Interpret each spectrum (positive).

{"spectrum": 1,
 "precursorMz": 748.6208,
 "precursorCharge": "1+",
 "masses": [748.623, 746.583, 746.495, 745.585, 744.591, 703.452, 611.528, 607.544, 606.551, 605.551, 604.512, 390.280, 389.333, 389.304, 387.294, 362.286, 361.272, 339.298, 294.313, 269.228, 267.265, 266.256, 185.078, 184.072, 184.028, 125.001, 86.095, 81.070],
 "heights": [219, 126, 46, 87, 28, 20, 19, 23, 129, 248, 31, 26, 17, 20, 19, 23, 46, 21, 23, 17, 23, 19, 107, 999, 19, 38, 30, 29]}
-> Lipid: PC O-34:0 (C42H86NO7P, [M+H]+). Eluted at 9.8 min.
Annotated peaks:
- 748.623 precursor
- 605.551 C39H73O4+
- 361.272 C23H37O3+

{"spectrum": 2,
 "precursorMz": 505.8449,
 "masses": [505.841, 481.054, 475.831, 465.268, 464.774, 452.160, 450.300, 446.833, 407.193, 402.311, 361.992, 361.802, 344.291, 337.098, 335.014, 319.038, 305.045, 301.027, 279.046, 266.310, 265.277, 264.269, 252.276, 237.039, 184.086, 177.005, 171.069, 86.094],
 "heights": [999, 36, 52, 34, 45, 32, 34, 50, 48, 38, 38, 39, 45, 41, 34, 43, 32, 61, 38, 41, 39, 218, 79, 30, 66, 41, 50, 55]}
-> No confident match or formula. Eluted at 9.6 min.

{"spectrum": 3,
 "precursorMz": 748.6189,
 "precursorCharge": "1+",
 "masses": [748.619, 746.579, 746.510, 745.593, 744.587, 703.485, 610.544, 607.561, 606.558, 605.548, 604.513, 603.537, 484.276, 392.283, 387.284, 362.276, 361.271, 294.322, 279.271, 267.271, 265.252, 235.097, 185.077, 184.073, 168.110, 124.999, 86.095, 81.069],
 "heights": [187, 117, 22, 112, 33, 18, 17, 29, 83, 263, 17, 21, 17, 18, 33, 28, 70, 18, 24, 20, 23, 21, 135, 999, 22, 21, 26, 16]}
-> [M+H]+ of PC O-34:0, C42H86NO7P (rule-based lipid annotation). Eluted at 9.9 min.
Annotated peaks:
- 748.619 precursor
- 606.558 C35H77NO4P+
- 605.548 C39H73O4+
- 361.271 C23H37O3+

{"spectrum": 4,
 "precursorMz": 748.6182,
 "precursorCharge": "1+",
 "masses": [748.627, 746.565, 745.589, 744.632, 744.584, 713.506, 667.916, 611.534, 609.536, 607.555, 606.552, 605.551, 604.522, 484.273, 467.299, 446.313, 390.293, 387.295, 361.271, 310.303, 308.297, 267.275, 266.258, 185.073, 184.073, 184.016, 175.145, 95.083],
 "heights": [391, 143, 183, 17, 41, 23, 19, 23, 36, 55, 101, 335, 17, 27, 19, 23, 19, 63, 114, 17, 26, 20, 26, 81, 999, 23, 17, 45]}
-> Lipid: PC O-34:0 (C42H86NO7P, [M+H]+). Eluted at 9.8 min.
Annotated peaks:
- 748.627 precursor
- 605.551 C39H73O4+
- 361.271 C23H37O3+

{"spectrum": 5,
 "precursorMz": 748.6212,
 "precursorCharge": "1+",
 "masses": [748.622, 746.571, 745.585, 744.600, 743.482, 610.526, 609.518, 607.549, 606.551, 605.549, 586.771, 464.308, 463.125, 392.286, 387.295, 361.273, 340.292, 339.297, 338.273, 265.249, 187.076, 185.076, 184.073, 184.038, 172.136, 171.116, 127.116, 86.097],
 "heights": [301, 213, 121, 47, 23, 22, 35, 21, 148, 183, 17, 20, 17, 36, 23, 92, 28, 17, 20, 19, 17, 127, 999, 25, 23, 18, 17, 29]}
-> [M+H]+ of PC O-34:0, C42H86NO7P (rule-based lipid annotation). Eluted at 9.8 min.
Annotated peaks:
- 748.622 precursor
- 605.549 C39H73O4+
- 361.273 C23H37O3+

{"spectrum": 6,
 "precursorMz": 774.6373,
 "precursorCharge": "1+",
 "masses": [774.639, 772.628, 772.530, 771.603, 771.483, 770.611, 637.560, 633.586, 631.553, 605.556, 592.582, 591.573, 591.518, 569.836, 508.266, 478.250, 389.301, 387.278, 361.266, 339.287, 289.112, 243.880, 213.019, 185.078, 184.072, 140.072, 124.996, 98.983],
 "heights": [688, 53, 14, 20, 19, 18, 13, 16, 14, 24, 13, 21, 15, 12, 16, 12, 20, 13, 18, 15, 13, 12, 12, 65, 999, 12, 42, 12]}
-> Level 3: PC O-36:1 | C44H88NO7P | [M+H]+. Eluted at 9.6 min.

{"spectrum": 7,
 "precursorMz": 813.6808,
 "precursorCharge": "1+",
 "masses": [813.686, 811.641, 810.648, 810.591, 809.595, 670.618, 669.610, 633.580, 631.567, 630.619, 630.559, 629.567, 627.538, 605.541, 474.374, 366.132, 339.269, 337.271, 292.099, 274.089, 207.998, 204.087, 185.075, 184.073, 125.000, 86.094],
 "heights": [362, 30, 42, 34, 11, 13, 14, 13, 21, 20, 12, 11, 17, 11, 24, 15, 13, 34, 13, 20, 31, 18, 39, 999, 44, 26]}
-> sphingomyelin; SM 42:2;O2; C47H93N2O6P; [M+H]+. Only the total of carbons and double bonds is known. Eluted at 9.9 min.
Annotated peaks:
- 813.686 precursor
- 125.000 C2H6O4P+

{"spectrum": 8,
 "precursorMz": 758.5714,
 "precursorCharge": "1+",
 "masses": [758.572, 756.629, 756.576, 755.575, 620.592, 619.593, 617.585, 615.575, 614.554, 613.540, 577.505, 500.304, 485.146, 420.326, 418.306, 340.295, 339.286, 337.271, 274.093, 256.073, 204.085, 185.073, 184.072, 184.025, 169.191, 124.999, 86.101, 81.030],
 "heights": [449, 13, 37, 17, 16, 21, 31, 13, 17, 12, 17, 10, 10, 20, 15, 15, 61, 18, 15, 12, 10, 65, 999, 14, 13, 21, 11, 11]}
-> phosphatidylcholine; PC 34:2; C42H80NO8P; [M+H]+. Eluted at 9.9 min.
Annotated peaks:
- 758.572 precursor
- 339.286 C21H39O3+

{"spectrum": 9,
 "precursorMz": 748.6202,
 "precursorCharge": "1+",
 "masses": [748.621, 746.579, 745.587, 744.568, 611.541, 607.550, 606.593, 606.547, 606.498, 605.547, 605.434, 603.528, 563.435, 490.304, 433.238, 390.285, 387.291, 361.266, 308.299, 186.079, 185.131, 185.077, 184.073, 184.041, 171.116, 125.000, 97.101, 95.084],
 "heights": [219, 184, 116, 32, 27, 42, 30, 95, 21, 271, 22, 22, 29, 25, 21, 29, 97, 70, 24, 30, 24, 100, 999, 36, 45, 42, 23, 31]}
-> ether phosphatidylcholine; PC O-34:0; C42H86NO7P; [M+H]+. Eluted at 9.8 min.
Annotated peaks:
- 748.621 precursor
- 605.547 C39H73O4+
- 171.116 C13H15+
- 125.000 C2H6O4P+

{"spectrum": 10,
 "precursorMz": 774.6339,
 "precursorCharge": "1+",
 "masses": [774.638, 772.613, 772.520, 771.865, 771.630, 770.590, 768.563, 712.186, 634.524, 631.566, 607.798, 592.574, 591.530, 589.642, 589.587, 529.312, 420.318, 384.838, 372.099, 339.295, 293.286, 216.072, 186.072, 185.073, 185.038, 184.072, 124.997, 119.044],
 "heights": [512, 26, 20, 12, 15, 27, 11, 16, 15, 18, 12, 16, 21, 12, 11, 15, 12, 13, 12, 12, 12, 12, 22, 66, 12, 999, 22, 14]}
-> Level 3: PC O-36:1 | C44H88NO7P | [M+H]+. Eluted at 9.5 min.

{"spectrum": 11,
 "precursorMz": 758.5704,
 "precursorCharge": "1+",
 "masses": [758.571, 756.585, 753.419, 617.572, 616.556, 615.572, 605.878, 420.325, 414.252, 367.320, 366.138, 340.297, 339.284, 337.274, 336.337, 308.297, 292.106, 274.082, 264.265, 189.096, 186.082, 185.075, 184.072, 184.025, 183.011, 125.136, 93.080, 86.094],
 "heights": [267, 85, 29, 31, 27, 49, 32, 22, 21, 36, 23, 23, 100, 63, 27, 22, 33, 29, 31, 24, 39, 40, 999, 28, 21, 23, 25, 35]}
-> Lipid: PC 34:2 (C42H80NO8P, [M+H]+). Eluted at 9.7 min.
Annotated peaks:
- 758.571 precursor
- 615.572 C41H75O3+
- 337.274 C21H37O3+

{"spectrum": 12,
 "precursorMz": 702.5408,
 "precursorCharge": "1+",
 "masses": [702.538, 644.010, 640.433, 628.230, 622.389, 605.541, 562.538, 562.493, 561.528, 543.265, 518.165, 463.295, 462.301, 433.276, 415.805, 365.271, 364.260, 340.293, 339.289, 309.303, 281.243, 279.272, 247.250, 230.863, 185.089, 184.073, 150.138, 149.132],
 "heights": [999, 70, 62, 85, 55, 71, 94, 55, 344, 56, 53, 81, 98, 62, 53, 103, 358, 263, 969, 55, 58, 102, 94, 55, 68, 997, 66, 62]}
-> The ion is C39H77NO7P+. Class: Glycerophospholipids. Eluted at 9.6 min.
Annotated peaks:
- 702.538 precursor
- 562.493 C32H69NO4P+
- 561.528 C37H69O3+
- 462.301 C23H45NO6P+
- 339.289 C21H39O3+
- 149.132 C11H17+

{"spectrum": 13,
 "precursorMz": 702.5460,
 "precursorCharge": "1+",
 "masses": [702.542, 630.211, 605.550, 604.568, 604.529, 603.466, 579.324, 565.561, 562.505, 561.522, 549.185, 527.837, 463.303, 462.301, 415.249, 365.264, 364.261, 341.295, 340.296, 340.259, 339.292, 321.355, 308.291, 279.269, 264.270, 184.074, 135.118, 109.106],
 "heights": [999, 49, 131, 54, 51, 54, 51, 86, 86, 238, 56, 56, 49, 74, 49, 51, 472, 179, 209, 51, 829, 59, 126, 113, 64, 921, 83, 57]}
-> The ion is C39H77NO7P+. Class: Glycerophospholipids. Eluted at 9.8 min.
Annotated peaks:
- 702.542 precursor
- 605.550 C39H73O4+ loss of H4NO3P
- 604.568 C39H74NO3+ loss of H3PO4
- 604.529 C38H70NO4+ loss of CH7O3P
- 561.522 C37H69O3+
- 462.301 C23H45NO6P+
- 279.269 C19H35O+
- 264.270 C18H34N+
- 135.118 C10H15+

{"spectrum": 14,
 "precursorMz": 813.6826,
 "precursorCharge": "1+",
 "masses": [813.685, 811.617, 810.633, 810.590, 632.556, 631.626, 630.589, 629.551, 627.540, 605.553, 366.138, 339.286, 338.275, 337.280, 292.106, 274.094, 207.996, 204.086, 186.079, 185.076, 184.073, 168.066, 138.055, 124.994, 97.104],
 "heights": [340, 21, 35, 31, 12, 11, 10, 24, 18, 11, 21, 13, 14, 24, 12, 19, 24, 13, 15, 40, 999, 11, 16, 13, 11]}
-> [M+H]+ of SM 42:2;O2, C47H93N2O6P (rule-based lipid annotation). Eluted at 9.9 min.

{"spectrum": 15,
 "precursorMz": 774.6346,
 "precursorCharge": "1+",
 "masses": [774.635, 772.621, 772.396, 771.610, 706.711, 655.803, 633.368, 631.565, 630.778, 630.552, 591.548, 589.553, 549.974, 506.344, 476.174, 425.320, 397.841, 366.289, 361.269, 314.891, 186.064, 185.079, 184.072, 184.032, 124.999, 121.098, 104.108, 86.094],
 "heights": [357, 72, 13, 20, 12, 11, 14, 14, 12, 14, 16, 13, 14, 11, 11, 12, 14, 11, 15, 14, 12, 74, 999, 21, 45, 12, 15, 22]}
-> ether phosphatidylcholine; PC O-36:1; C44H88NO7P; [M+H]+. Eluted at 9.6 min.
Annotated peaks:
- 774.635 precursor
- 185.079 C9H13O4+
- 124.999 C2H6O4P+

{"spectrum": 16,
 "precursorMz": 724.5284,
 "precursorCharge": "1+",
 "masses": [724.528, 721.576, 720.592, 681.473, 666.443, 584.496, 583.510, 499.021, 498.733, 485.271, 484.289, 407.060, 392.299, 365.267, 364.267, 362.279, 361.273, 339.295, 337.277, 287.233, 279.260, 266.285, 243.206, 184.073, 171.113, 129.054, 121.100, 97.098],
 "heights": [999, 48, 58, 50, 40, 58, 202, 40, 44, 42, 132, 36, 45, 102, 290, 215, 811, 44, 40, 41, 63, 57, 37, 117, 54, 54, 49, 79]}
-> The ion is C41H75NO7P+. Class: Glycerophospholipids. Eluted at 9.6 min.
Annotated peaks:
- 724.528 precursor
- 666.443 C37H65NO7P+ loss of C4H10
- 583.510 C39H67O3+
- 365.267 C22H37O4+
- 362.279 C19H41NO3P+
- 361.273 C23H37O3+
- 266.285 C18H36N+
- 129.054 C6H9O3+
- 121.100 C9H13+

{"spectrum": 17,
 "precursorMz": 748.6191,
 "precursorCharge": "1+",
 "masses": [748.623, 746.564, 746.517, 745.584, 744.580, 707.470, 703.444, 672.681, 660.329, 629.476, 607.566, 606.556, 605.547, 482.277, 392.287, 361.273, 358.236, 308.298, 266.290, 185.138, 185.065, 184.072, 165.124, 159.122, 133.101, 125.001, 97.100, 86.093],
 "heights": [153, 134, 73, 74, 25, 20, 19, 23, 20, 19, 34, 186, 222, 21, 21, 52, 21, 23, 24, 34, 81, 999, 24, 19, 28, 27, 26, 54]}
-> Level 3: PC O-34:0 | C42H86NO7P | [M+H]+. Eluted at 9.6 min.
Annotated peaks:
- 748.623 precursor
- 606.556 C35H77NO4P+
- 605.547 C39H73O4+
- 361.273 C23H37O3+

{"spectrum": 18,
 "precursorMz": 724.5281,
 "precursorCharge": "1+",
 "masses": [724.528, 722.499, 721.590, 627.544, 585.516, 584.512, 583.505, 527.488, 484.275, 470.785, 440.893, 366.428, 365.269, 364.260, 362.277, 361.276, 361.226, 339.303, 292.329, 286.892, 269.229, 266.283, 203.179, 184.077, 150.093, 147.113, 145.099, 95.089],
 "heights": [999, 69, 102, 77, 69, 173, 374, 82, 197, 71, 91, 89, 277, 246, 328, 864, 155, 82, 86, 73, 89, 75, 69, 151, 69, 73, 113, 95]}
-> The ion is C41H75NO7P+. Class: Glycerophospholipids. Eluted at 9.6 min.
Annotated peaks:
- 724.528 precursor
- 584.512 C35H71NO3P+
- 583.505 C39H67O3+
- 365.269 C22H37O4+
- 339.303 C25H39+
- 266.283 C18H36N+
- 203.179 C15H23+

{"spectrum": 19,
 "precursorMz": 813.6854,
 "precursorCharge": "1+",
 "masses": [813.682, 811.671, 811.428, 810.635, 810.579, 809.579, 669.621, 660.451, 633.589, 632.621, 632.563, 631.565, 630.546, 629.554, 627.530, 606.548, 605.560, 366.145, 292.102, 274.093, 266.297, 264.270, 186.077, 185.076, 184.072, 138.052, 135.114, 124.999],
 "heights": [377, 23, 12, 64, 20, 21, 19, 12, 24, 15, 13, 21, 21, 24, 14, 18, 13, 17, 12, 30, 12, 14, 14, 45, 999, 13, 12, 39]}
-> sphingomyelin; SM 42:2;O2; C47H93N2O6P; [M+H]+. Sum composition; the individual chains are not resolved. Eluted at 9.6 min.

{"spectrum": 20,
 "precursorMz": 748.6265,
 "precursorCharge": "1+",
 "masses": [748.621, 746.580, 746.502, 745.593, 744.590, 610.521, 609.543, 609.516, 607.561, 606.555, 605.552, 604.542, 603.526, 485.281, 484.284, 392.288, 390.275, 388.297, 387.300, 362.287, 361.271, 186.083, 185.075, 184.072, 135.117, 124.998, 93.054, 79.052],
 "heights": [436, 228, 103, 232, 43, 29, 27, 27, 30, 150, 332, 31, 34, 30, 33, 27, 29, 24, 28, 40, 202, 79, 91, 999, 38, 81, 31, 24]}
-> C42H87NO7P+; most likely C42H86NO7P as [M+H]+. No structure assigned. Class: Glycerophospholipids. Eluted at 9.9 min.
Annotated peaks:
- 748.621 precursor
- 605.552 C39H73O4+
- 361.271 C23H37O3+
- 124.998 C2H6O4P+

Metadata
Organism: Homo sapiens
Instrument: maXis
Sample: blank or medium control
Study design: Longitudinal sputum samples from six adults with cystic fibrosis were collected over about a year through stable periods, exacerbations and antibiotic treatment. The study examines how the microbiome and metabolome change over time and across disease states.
Extract: ethyl acetate and methanol
Material: sputum
Method: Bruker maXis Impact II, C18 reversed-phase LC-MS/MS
Clinical group: cystic fibrosis
Study: Longitudinal CF Sputum Samples
MassIVE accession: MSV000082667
